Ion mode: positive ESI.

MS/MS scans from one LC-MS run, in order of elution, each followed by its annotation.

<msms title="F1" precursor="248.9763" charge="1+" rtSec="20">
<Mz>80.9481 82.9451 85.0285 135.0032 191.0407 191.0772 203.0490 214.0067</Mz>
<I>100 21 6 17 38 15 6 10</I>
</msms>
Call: Unassigned.

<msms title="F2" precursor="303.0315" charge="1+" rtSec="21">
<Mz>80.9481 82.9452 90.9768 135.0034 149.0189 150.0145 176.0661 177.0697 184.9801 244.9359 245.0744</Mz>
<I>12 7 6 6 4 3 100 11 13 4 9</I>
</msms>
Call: Unknown.

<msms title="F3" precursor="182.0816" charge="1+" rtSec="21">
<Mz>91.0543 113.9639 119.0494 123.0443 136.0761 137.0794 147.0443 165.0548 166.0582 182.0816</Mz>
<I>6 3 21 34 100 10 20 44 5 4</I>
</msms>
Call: Putatively Tyrosine (C9H11NO3, [M+H]+): NC(Cc1ccc(O)cc1)C(=O)O. Class: Organic acids and derivatives > Carboxylic acids and derivatives.
Peak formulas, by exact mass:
- 91.0543 = C7H7+ (loss of C2H5NO3)
- 119.0494 = C8H7O+ (loss of CH5NO2)
- 123.0443 = C7H7O2+ (loss of C2H5NO)
- 136.0761 = C8H10NO+ (loss of CH2O2)
- 147.0443 = C9H7O2+ (loss of H2O + NH3)
- 165.0548 = C9H9O3+ (loss of NH3)
- 182.0816 = precursor

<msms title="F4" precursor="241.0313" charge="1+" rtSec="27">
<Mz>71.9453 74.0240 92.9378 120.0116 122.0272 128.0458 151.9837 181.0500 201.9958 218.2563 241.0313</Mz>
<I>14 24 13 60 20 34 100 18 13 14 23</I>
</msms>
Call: C6H12N2O4S2, seen as [M+H]+; assigned to Cystine, NC(CSSCC(N)C(=O)O)C(=O)O. Class: Carboxylic acids and derivatives.
Peak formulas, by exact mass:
- 74.0240 = C2H4NO2+ (loss of C4H9NO2S2)
- 120.0116 = C3H6NO2S+ (loss of C3H7NO2S)
- 122.0272 = C3H8NO2S+ (loss of C3H5NO2S)
- 151.9837 = C3H6NO2S2+ (loss of C3H7NO2)
- 241.0313 = precursor
Structure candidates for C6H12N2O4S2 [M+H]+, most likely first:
- 0.97 Cystine, NC(CSSCC(N)C(=O)O)C(=O)O
- 0.03 none of these

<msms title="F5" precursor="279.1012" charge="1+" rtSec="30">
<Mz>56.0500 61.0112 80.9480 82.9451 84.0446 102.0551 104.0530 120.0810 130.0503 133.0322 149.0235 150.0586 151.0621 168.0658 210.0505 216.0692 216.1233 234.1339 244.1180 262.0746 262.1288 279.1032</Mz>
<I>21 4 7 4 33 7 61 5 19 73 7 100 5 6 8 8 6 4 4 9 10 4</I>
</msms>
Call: [M+H]+ of gamma-Glutamylmethionine (C10H18N2O5S); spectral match. CSCCC(NC(=O)CCC(N)C(=O)O)C(=O)O. Class: Carboxylic acids and derivatives.
Peak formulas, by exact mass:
- 56.0500 = C3H6N+
- 61.0112 = C2H5S+
- 84.0446 = C4H6NO+ (loss of C6H13NO4S)
- 102.0551 = C4H8NO2+ (piece *CCC(N)C(=O)O)
- 104.0530 = C4H10NS+ (loss of C6H9NO5)
- 130.0503 = C5H8NO3+ (piece *C(=O)CCC(N)C(=O)O)
- 133.0322 = C5H9O2S+ (piece *C(CCSC)C(=O)O)
- 150.0586 = C5H12NO2S+ (piece *NC(CCSC)C(=O)O)
- 168.0658 = C8H10NO3+ (loss of C2H9NO2S)
- 216.0692 = C9H14NO3S+ (loss of CH5NO2)
- 262.0746 = C10H16NO5S+ (loss of NH3)
- 279.1032 = precursor

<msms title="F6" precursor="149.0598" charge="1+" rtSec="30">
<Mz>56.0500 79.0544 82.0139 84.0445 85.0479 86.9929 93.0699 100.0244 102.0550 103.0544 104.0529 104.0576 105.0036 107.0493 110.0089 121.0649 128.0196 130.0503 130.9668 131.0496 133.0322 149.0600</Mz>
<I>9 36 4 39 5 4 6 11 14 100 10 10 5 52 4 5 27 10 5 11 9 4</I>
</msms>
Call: Likely formula C9H8O2 ([M+H]+, ion C9H9O2+).
Peak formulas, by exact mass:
- 79.0544 = C6H7+ (loss of C3H2O2)
- 93.0699 = C7H9+ (loss of C2O2)
- 103.0544 = C8H7+ (loss of CH2O2)
- 107.0493 = C7H7O+ (loss of C2H2O)
- 121.0649 = C8H9O+ (loss of CO)
- 131.0496 = C9H7O+ (loss of H2O)
- 149.0600 = precursor

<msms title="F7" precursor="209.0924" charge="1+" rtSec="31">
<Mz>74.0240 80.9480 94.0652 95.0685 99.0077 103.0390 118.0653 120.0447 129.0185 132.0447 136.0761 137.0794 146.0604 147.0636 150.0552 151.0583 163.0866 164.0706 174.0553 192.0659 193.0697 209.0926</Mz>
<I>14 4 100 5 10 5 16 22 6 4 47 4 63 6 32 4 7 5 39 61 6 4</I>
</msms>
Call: Level 2: Kynurenine | C10H12N2O3 | [M+H]+ | Nc1ccccc1C(=O)CC(N)C(=O)O. Compound class: Organic oxygen compounds > Organooxygen compounds.
Peak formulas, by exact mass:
- 74.0240 = C2H4NO2+ (loss of C8H9NO)
- 94.0652 = C6H8N+ (piece *c1ccccc1N)
- 99.0077 = C4H3O3+ (loss of C6H10N2)
- 118.0653 = C8H8N+ (loss of C2H5NO3)
- 120.0447 = C7H6NO+ (piece *C(=O)c1ccccc1N)
- 132.0447 = C8H6NO+ (loss of C2H7NO2)
- 136.0761 = C8H10NO+ (piece *CC(=O)c1ccccc1N)
- 146.0604 = C9H8NO+ (loss of CH5NO2)
- 150.0552 = C8H8NO2+ (loss of C2H5NO)
- 163.0866 = C9H11N2O+ (loss of CH2O2)
- 164.0706 = C9H10NO2+ (loss of CH3NO)
- 174.0553 = C10H8NO2+ (loss of H2O + NH3)
- 192.0659 = C10H10NO3+ (loss of NH3)
- 209.0926 = precursor

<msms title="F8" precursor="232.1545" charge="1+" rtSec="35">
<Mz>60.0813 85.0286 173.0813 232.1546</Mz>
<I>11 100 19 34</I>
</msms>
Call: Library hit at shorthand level: CAR 4:0 | C11H21NO4 | [M+H]+. Branching and the place of the chain on the backbone are not determined. Compound class: acylcarnitine.
Peak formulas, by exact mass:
- 60.0813 = C3H10N+ (loss of C8H12O4)
- 85.0286 = C4H5O2+ (loss of C7H17NO2)
- 173.0813 = C8H13O4+ (loss of C3H9N)
- 232.1546 = precursor
